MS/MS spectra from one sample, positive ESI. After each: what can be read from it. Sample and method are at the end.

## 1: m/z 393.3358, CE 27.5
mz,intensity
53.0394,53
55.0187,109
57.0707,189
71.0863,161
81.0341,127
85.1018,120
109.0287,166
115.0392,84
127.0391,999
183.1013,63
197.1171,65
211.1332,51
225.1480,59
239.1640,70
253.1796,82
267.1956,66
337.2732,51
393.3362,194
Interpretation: The ion is C25H45O3+. Estimated probability 0.99.

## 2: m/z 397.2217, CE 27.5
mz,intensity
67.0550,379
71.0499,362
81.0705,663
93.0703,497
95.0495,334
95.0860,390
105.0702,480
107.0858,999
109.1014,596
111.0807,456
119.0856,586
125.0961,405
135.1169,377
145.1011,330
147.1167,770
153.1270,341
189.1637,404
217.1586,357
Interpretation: The ion is C21H33O7+. Estimated probability 1.00.

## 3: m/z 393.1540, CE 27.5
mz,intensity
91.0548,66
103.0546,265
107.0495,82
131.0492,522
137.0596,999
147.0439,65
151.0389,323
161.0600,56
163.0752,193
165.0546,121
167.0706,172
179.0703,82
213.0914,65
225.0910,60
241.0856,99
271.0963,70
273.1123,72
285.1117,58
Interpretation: Assigned ions: 151.0389 C8H7O3+, 137.0596 C8H9O2+, 131.0492 C9H7O+, 103.0546 C8H7+. Likely formula C20H24O8 ([M+H]+, ion C20H25O8+). Estimated probability 0.72.
Candidates, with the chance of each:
COc1cc(C(O)C(CO)Oc2ccc(C(O)C(O)CO)cc2OC)ccc1O as [M+H-H2O]+, p=16%
Massoniresinol, COc1cc(CC2(O)COC(c3ccc(O)c(OC)c3)C2(O)CO)ccc1O as [M+H]+, p=6%
COc1cc(C(O)(O)C(CO)Oc2ccc(C=CCO)cc2OC)ccc1O as [M+H]+, p=4%
other, p=74%

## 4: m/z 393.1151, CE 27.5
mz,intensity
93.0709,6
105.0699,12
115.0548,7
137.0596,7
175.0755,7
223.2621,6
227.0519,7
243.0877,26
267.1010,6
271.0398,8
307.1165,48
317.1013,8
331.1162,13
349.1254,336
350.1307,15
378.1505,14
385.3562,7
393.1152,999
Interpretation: Main product ions: 349.1254 C16H22NaO7+, 307.1165 C14H20NaO6+. Likely formula C17H22O9 ([M+Na]+, ion C17H22NaO9+). Estimated probability 0.95.

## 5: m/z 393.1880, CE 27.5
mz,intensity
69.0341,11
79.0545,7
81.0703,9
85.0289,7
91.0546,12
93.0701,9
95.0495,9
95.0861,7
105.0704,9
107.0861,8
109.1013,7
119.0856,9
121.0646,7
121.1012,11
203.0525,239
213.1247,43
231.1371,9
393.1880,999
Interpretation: Fragments: 213.1247 C13H18NaO+, 203.0525 C6H12NaO6+, 91.0546 C7H7+, 69.0341 C4H5O+. Likely formula C19H30O7 ([M+Na]+, ion C19H30NaO7+). Estimated probability 0.95.

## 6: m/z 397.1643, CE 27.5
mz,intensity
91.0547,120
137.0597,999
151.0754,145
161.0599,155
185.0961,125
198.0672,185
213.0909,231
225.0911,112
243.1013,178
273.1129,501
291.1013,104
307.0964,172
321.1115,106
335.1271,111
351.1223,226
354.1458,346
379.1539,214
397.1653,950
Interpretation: Fragment formulas: 351.1223 C21H19O5+, 273.1129 C16H17O4+, 213.0909 C14H13O2+, 137.0597 C8H9O2+. The ion is C23H25O6+. Estimated probability 0.98.

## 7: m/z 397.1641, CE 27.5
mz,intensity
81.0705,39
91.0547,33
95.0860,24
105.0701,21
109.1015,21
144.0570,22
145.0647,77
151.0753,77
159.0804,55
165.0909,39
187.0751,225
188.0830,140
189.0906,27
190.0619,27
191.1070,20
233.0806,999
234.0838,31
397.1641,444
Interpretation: Best ion formula, uncertain: C23H25O6+. Estimated probability 0.89.

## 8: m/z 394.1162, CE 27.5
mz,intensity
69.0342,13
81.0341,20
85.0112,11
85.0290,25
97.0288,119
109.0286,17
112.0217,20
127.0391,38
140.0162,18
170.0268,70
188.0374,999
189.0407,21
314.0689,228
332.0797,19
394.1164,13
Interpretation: Level 4: C15H24NO9S+.

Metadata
Source given for the study: Cinnamomum camphora
Instrument: Q Exactive
Title: Reference metabolome of Cinnamomum camphora, several tissues, redundant spectra removed
